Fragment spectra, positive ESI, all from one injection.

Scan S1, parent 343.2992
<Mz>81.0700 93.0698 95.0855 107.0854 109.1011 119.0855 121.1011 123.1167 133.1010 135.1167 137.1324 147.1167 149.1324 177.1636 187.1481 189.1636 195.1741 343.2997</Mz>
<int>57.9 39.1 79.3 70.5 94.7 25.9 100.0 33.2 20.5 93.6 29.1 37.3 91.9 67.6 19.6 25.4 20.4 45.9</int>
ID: Level 3: related to the [M+H-H2O]+ ion of 24(S)-hydroxycholesterol, CC(C)C(O)CCC(C)C1CCC2C3CC=C4CC(O)CCC4(C)C3CCC12C, with -C3H6 (-42.0470 Da). 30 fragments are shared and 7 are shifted. Ion formula C24H39O+. The scaffold is a hypothesis. Eluted at 7.2 min.
Annotated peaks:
  m/z 81.0700 C6H9+
  m/z 93.0698 C7H9+
  m/z 95.0855 C7H11+
  m/z 107.0854 C8H11+
  m/z 109.1011 C8H13+
  m/z 119.0855 C9H11+
  m/z 121.1011 C9H13+
  m/z 123.1167 C9H15+
  m/z 133.1010 C10H13+
  m/z 135.1167 C10H15+
  m/z 137.1324 C10H17+
  m/z 147.1167 C11H15+
  m/z 149.1324 C11H17+
  m/z 177.1636 C13H21+
  m/z 187.1481 C14H19+
  m/z 189.1636 C14H21+
  m/z 343.2997 C24H39O+ (precursor)

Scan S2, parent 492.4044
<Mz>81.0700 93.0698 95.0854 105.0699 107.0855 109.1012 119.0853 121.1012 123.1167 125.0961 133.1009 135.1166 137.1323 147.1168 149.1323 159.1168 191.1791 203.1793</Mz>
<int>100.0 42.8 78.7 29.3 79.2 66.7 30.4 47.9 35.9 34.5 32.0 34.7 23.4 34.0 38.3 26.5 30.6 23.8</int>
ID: C30H54NO4+; most likely C30H50O4 as [M+NH4]+. No structure assigned. Class: Prenol lipids. Eluted at 7.2 min.
Structure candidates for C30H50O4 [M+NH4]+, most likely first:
  eichlerianic acid, C=C(C)C1CCC2(C)C(CCC3C(C4(C)CCC(C(C)(C)O)O4)CCC32C)C1(C)CCC(=O)O: 18%
  CC(C)=CCCC(C)=CCCC(C)=CCCC=C(C)CC=CC1(C)CCC(C(C)(C)OO)OO1: 5%
  C=C(C)C(=O)CCC(C)(O)C1CCC2(C)C1C(O)CC1C3(C)CCC(O)C(C)(C)C3CCC12C: 5%
  not listed: 72%
Annotated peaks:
  m/z 81.0700 C6H9+
  m/z 93.0698 C7H9+
  m/z 95.0854 C7H11+
  m/z 105.0699 C8H9+
  m/z 107.0855 C8H11+
  m/z 109.1012 C8H13+
  m/z 119.0853 C9H11+
  m/z 121.1012 C9H13+
  m/z 123.1167 C9H15+
  m/z 125.0961 C8H13O+
  m/z 133.1009 C10H13+
  m/z 135.1166 C10H15+
  m/z 137.1323 C10H17+
  m/z 147.1168 C11H15+
  m/z 149.1323 C11H17+
  m/z 159.1168 C12H15+
  m/z 191.1791 C14H23+
  m/z 203.1793 C15H23+

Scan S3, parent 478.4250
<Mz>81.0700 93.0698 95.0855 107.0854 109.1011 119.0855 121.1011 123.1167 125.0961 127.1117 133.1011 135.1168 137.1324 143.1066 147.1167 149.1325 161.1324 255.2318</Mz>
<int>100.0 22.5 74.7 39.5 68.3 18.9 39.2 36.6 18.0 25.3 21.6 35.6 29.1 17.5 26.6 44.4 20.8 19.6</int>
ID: C30H56NO3+; most likely C30H52O3 as [M+NH4]+. No structure assigned. Class: Prenol lipids. Eluted at 7.2 min.
Structure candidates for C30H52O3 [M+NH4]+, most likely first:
  Protopanaxadiol, CC(C)=CCCC(C)(O)C1CCC2(C)C1C(O)CC1C3(C)CCC(O)C(C)(C)C3CCC12C: 8%
  Cycloartane-3,24,25-triol, CC(CCC(O)C(C)(C)O)C1CCC2(C)C3CCC4C(C)(C)C(O)CCC45CC35CCC12C: 6%
  CC(=CCCC=C(C)CCC1C2(C)CCC(O2)C1(C)C)CCC=C(C)CCC(O)C(C)(C)O: 4%
  Panaxadiol, CC1(C)CCCC(C)(C2CCC3(C)C2C(O)CC2C4(C)CCC(O)C(C)(C)C4CCC23C)O1: 4%
  not listed: 78%
Annotated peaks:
  m/z 81.0700 C6H9+
  m/z 93.0698 C7H9+
  m/z 95.0855 C7H11+
  m/z 107.0854 C8H11+
  m/z 109.1011 C8H13+
  m/z 119.0855 C9H11+
  m/z 121.1011 C9H13+
  m/z 123.1167 C9H15+
  m/z 125.0961 C8H13O+
  m/z 127.1117 C8H15O+
  m/z 133.1011 C10H13+
  m/z 135.1168 C10H15+
  m/z 137.1324 C10H17+
  m/z 143.1066 C8H15O2+
  m/z 147.1167 C11H15+
  m/z 149.1325 C11H17+
  m/z 161.1324 C12H17+
  m/z 255.2318 C16H31O2+

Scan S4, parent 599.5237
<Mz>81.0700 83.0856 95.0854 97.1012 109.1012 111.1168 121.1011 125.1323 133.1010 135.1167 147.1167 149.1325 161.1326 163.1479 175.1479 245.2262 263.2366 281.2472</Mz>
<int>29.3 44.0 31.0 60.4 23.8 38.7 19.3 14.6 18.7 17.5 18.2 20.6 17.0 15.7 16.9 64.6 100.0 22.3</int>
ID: Best ion formula, uncertain: C36H71O6+. Another ion of the same compound would help confirm this. Eluted at 7.3 min.
Annotated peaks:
  m/z 81.0700 C6H9+
  m/z 83.0856 C6H11+
  m/z 95.0854 C7H11+
  m/z 97.1012 C7H13+
  m/z 109.1012 C8H13+
  m/z 111.1168 C8H15+
  m/z 121.1011 C9H13+
  m/z 125.1323 C9H17+
  m/z 133.1010 C10H13+
  m/z 135.1167 C10H15+
  m/z 147.1167 C11H15+
  m/z 149.1325 C11H17+
  m/z 161.1326 C12H17+
  m/z 163.1479 C12H19+
  m/z 175.1479 C13H19+
  m/z 245.2262 C18H29+
  m/z 263.2366 C18H31O+
  m/z 281.2472 C18H33O2+

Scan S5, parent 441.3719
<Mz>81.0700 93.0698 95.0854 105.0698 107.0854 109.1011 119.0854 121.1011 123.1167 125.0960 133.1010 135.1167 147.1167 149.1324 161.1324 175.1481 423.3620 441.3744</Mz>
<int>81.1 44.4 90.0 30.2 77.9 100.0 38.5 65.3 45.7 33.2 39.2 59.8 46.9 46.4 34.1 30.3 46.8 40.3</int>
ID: The ion is C30H49O2+. Class: Prenol lipids. Eluted at 7.2 min.
Structure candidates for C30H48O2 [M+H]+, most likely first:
  allobetulone, CC1(C)CCC23CCC4(C)C(CCC5C6(C)CCC(=O)C(C)(C)C6CCC54C)C2C1OC3: 8%
  Betulinaldehyde, C=C(C)C1CCC2(C=O)CCC3(C)C(CCC4C5(C)CCC(O)C(C)(C)C5CCC43C)C12: 4%
  CC1(C)CCC23CCC4(C)C(CCC5C6(C)C(=O)CCC(C)(C)C6CCC54C)C2C1OC3: 4%
  C=C(C=O)C1CCC2(C)CCC3(C)C(CCC4C5(C)CCC(O)C(C)(C)C5CCC43C)C12: 3%
  not listed: 81%
Annotated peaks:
  m/z 81.0700 C6H9+
  m/z 93.0698 C7H9+
  m/z 95.0854 C7H11+
  m/z 105.0698 C8H9+
  m/z 107.0854 C8H11+
  m/z 109.1011 C8H13+
  m/z 119.0854 C9H11+
  m/z 121.1011 C9H13+
  m/z 123.1167 C9H15+
  m/z 125.0960 C8H13O+
  m/z 133.1010 C10H13+
  m/z 135.1167 C10H15+
  m/z 147.1167 C11H15+
  m/z 149.1324 C11H17+
  m/z 161.1324 C12H17+
  m/z 175.1481 C13H19+
  m/z 423.3620 C30H47O+ loss of H2O
  m/z 441.3744 C30H49O2+ (precursor)

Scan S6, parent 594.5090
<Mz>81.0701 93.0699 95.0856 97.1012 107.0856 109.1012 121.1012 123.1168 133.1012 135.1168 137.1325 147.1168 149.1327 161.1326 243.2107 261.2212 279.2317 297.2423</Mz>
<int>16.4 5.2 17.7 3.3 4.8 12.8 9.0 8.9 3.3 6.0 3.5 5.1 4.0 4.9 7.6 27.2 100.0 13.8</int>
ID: Best ion formula, uncertain: C36H68NO5+. Eluted at 7.7 min.
Annotated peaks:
  m/z 81.0701 C6H9+
  m/z 93.0699 C7H9+
  m/z 95.0856 C7H11+
  m/z 107.0856 C8H11+
  m/z 109.1012 C8H13+
  m/z 121.1012 C9H13+
  m/z 123.1168 C9H15+
  m/z 135.1168 C10H15+
  m/z 147.1168 C11H15+
  m/z 161.1326 C12H17+
  m/z 243.2107 C18H27+
  m/z 261.2212 C18H29O+
  m/z 279.2317 C18H31O2+
  m/z 297.2423 C18H33O3+

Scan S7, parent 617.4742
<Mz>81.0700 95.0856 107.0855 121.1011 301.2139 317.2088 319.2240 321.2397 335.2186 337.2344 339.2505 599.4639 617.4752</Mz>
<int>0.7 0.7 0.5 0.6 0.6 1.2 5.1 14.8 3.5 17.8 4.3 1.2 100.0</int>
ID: C36H66NaO6+; most likely C36H66O6 as [M+Na]+. No structure assigned. Class: Fatty Acyls. Eluted at 7.2 min.
Annotated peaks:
  m/z 317.2088 C18H30NaO3+
  m/z 319.2240 C18H32NaO3+
  m/z 321.2397 C18H34NaO3+
  m/z 335.2186 C18H32NaO4+
  m/z 337.2344 C18H34NaO4+
  m/z 339.2505 C18H36NaO4+
  m/z 599.4639 C36H64NaO5+ loss of H2O
  m/z 617.4752 C36H66NaO6+ (precursor)

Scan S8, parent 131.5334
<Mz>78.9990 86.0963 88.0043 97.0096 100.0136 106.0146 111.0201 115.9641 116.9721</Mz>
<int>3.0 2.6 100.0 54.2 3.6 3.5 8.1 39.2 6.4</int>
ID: No annotation. Eluted at 7.6 min.

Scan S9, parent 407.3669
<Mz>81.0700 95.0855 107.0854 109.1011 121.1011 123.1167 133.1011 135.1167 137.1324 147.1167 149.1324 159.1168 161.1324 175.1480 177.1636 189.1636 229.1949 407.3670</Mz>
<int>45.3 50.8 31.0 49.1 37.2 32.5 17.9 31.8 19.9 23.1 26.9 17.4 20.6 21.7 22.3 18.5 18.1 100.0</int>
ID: The ion is C30H47+. Eluted at 7.3 min.
Annotated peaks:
  m/z 81.0700 C6H9+
  m/z 95.0855 C7H11+
  m/z 107.0854 C8H11+
  m/z 109.1011 C8H13+
  m/z 121.1011 C9H13+
  m/z 123.1167 C9H15+
  m/z 133.1011 C10H13+
  m/z 135.1167 C10H15+
  m/z 137.1324 C10H17+
  m/z 147.1167 C11H15+
  m/z 149.1324 C11H17+
  m/z 159.1168 C12H15+
  m/z 161.1324 C12H17+
  m/z 175.1480 C13H19+
  m/z 177.1636 C13H21+
  m/z 189.1636 C14H21+
  m/z 229.1949 C17H25+
  m/z 407.3670 C30H47+ (precursor)

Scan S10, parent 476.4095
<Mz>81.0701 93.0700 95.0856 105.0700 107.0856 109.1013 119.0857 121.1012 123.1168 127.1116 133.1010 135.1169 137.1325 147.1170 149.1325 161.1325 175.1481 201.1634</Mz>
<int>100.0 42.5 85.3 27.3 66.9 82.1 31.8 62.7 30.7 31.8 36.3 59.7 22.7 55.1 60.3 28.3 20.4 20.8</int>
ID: C30H54NO3+; most likely C30H50O3 as [M+NH4]+. No structure assigned. Eluted at 7.5 min.
Annotated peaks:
  m/z 81.0701 C6H9+
  m/z 93.0700 C7H9+
  m/z 95.0856 C7H11+
  m/z 105.0700 C8H9+
  m/z 107.0856 C8H11+
  m/z 109.1013 C8H13+
  m/z 119.0857 C9H11+
  m/z 121.1012 C9H13+
  m/z 123.1168 C9H15+
  m/z 127.1116 C8H15O+
  m/z 133.1010 C10H13+
  m/z 135.1169 C10H15+
  m/z 137.1325 C10H17+
  m/z 147.1170 C11H15+
  m/z 149.1325 C11H17+
  m/z 161.1325 C12H17+
  m/z 175.1481 C13H19+
  m/z 201.1634 C15H21+

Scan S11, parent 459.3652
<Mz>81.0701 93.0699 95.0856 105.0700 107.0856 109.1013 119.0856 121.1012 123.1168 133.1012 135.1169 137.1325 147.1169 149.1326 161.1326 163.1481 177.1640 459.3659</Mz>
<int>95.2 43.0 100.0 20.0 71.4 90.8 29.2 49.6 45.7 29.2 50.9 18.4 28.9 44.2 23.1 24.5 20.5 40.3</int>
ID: Formula only (level 4): ion C30H51OS+; adduct uncertain. Eluted at 7.6 min.
Annotated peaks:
  m/z 81.0701 C6H9+
  m/z 93.0699 C7H9+
  m/z 95.0856 C7H11+
  m/z 105.0700 C8H9+
  m/z 107.0856 C8H11+
  m/z 109.1013 C8H13+
  m/z 119.0856 C9H11+
  m/z 121.1012 C9H13+
  m/z 123.1168 C9H15+
  m/z 133.1012 C10H13+
  m/z 135.1169 C10H15+
  m/z 137.1325 C10H17+
  m/z 147.1169 C11H15+
  m/z 149.1326 C11H17+
  m/z 161.1326 C12H17+
  m/z 163.1481 C12H19+
  m/z 177.1640 C13H21+
  m/z 459.3659 C30H51OS+ (precursor)

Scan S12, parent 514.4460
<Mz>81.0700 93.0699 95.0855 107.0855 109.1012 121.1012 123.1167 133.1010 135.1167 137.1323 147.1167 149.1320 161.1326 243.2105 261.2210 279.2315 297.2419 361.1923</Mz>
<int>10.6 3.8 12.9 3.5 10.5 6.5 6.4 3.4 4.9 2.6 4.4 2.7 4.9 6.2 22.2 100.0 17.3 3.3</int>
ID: The ion is C30H60NO5+. Class: Fatty Acyls. Eluted at 7.3 min.
Annotated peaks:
  m/z 81.0700 C6H9+
  m/z 95.0855 C7H11+
  m/z 109.1012 C8H13+
  m/z 121.1012 C9H13+
  m/z 123.1167 C9H15+
  m/z 135.1167 C10H15+
  m/z 147.1167 C11H15+
  m/z 161.1326 C12H17+
  m/z 243.2105 C18H27+
  m/z 261.2210 C18H29O+
  m/z 279.2315 C18H31O2+
  m/z 297.2419 C18H33O3+

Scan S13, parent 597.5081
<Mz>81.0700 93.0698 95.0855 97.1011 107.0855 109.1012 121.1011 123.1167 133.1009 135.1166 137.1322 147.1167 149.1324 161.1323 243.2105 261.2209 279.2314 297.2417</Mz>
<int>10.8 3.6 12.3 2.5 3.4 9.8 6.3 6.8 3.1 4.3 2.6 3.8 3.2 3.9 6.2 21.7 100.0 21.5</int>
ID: Best ion formula, uncertain: C36H69O6+. Eluted at 7.3 min.
Annotated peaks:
  m/z 81.0700 C6H9+
  m/z 95.0855 C7H11+
  m/z 109.1012 C8H13+
  m/z 121.1011 C9H13+
  m/z 123.1167 C9H15+
  m/z 135.1166 C10H15+
  m/z 243.2105 C18H27+
  m/z 261.2209 C18H29O+
  m/z 279.2314 C18H31O2+
  m/z 297.2417 C18H33O3+

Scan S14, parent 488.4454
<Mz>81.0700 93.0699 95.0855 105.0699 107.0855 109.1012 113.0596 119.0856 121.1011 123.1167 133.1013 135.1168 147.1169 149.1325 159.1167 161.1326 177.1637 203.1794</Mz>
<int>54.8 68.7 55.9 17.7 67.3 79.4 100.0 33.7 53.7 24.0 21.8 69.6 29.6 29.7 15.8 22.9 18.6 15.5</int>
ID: The ion is C32H58NO2+. Eluted at 7.3 min.
Annotated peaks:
  m/z 81.0700 C6H9+
  m/z 93.0699 C7H9+
  m/z 95.0855 C7H11+
  m/z 105.0699 C8H9+
  m/z 107.0855 C8H11+
  m/z 109.1012 C8H13+
  m/z 113.0596 C6H9O2+
  m/z 119.0856 C9H11+
  m/z 121.1011 C9H13+
  m/z 123.1167 C9H15+
  m/z 133.1013 C10H13+
  m/z 135.1168 C10H15+
  m/z 147.1169 C11H15+
  m/z 149.1325 C11H17+
  m/z 159.1167 C12H15+
  m/z 161.1326 C12H17+
  m/z 177.1637 C13H21+
  m/z 203.1794 C15H23+

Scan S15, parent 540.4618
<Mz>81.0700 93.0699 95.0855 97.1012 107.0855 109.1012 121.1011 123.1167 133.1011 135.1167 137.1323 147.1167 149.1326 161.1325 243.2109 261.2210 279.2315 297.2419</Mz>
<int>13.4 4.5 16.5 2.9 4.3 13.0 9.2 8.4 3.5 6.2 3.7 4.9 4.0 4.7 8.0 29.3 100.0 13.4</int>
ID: C32H62NO5+; most likely C32H58O5 as [M+NH4]+. No structure assigned. Eluted at 7.4 min.
Annotated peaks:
  m/z 81.0700 C6H9+
  m/z 93.0699 C7H9+
  m/z 95.0855 C7H11+
  m/z 107.0855 C8H11+
  m/z 109.1012 C8H13+
  m/z 121.1011 C9H13+
  m/z 123.1167 C9H15+
  m/z 135.1167 C10H15+
  m/z 147.1167 C11H15+
  m/z 149.1326 C11H17+
  m/z 161.1325 C12H17+
  m/z 243.2109 C18H27+
  m/z 261.2210 C18H29O+
  m/z 279.2315 C18H31O2+
  m/z 297.2419 C18H33O3+

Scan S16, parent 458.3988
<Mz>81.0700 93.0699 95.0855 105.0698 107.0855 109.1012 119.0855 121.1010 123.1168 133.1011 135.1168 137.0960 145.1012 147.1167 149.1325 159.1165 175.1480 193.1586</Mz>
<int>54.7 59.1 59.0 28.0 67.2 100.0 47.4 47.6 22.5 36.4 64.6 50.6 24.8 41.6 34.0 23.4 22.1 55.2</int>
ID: C30H52NO2+; most likely C30H48O2 as [M+NH4]+. No structure assigned. Class: Prenol lipids. Eluted at 7.2 min.
Annotated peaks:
  m/z 81.0700 C6H9+
  m/z 93.0699 C7H9+
  m/z 95.0855 C7H11+
  m/z 105.0698 C8H9+
  m/z 107.0855 C8H11+
  m/z 109.1012 C8H13+
  m/z 119.0855 C9H11+
  m/z 121.1010 C9H13+
  m/z 123.1168 C9H15+
  m/z 133.1011 C10H13+
  m/z 135.1168 C10H15+
  m/z 137.0960 C9H13O+
  m/z 145.1012 C11H13+
  m/z 147.1167 C11H15+
  m/z 149.1325 C11H17+
  m/z 159.1165 C12H15+
  m/z 175.1480 C13H19+
  m/z 193.1586 C13H21O+

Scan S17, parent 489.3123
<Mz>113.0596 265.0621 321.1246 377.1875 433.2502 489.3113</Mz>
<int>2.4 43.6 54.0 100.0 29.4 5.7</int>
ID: C29H46O4P+; most likely C29H45O4P as [M+H]+. No structure assigned. Class: Organic phosphoric acids and derivatives. Eluted at 7.4 min.
Structure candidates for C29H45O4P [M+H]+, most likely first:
  bis(2,4-ditert-butylphenyl) methyl phosphate, COP(=O)(Oc1ccc(C(C)(C)C)cc1C(C)(C)C)Oc1ccc(C(C)(C)C)cc1C(C)(C)C: 30%
  Cc1cc(C(C)(C)C)c(OP(=O)(O)Oc2ccc(C(C)(C)C)cc2C(C)(C)C)c(C(C)(C)C)c1 (in silico): 8%
  not listed: 62%
Annotated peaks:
  m/z 265.0621 C13H14O4P+
  m/z 321.1246 C17H22O4P+
  m/z 377.1875 C21H30O4P+
  m/z 433.2502 C25H38O4P+ loss of C4H8
  m/z 489.3113 C29H46O4P+ (precursor)

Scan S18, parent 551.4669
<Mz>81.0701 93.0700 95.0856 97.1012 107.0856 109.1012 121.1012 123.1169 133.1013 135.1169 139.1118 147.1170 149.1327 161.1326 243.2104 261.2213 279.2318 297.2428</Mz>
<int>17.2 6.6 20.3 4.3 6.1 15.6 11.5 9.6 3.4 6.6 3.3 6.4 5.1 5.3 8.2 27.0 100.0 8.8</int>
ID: Best ion formula, uncertain: C34H63O5+. Another ion of the same compound would help confirm this. Eluted at 7.6 min.
Annotated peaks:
  m/z 81.0701 C6H9+
  m/z 93.0700 C7H9+
  m/z 95.0856 C7H11+
  m/z 97.1012 C7H13+
  m/z 107.0856 C8H11+
  m/z 109.1012 C8H13+
  m/z 121.1012 C9H13+
  m/z 123.1169 C9H15+
  m/z 135.1169 C10H15+
  m/z 147.1170 C11H15+
  m/z 149.1327 C11H17+
  m/z 161.1326 C12H17+
  m/z 243.2104 C18H27+
  m/z 261.2213 C18H29O+
  m/z 279.2318 C18H31O2+
  m/z 297.2428 C18H33O3+

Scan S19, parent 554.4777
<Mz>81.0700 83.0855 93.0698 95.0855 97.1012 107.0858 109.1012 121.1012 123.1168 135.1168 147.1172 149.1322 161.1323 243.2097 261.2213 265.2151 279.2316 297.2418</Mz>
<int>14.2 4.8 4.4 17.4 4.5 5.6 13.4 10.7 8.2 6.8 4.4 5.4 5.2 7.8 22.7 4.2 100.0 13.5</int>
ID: Best ion formula, uncertain: C33H64NO5+. Eluted at 7.5 min.
Annotated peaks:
  m/z 81.0700 C6H9+
  m/z 83.0855 C6H11+
  m/z 93.0698 C7H9+
  m/z 95.0855 C7H11+
  m/z 97.1012 C7H13+
  m/z 107.0858 C8H11+
  m/z 109.1012 C8H13+
  m/z 121.1012 C9H13+
  m/z 123.1168 C9H15+
  m/z 135.1168 C10H15+
  m/z 147.1172 C11H15+
  m/z 149.1322 C11H17+
  m/z 161.1323 C12H17+
  m/z 261.2213 C18H29O+
  m/z 265.2151 C17H29O2+
  m/z 279.2316 C18H31O2+
  m/z 297.2418 C18H33O3+

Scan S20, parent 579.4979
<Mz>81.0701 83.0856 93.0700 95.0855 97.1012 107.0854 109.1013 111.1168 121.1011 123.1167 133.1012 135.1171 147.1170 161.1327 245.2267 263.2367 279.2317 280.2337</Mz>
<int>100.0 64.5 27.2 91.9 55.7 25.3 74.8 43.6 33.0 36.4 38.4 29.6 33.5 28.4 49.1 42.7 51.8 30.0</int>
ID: The ion is C36H67O5+. Another ion of the same compound would help confirm this. Eluted at 7.7 min.
Annotated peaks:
  m/z 81.0701 C6H9+
  m/z 83.0856 C6H11+
  m/z 93.0700 C7H9+
  m/z 95.0855 C7H11+
  m/z 97.1012 C7H13+
  m/z 107.0854 C8H11+
  m/z 109.1013 C8H13+
  m/z 111.1168 C8H15+
  m/z 121.1011 C9H13+
  m/z 123.1167 C9H15+
  m/z 133.1012 C10H13+
  m/z 135.1171 C10H15+
  m/z 147.1170 C11H15+
  m/z 161.1327 C12H17+
  m/z 245.2267 C18H29+
  m/z 263.2367 C18H31O+
  m/z 279.2317 C18H31O2+

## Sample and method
Species: Homo sapiens
Acquired on: Q Exactive
Preparation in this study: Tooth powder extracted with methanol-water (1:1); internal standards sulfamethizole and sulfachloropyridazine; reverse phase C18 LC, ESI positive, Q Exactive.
Material: tooth powder
Clinical group: no disease reported
Extract: methanol-water (1:1)
Method: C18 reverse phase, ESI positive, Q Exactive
Title: phase2 1000 teeth
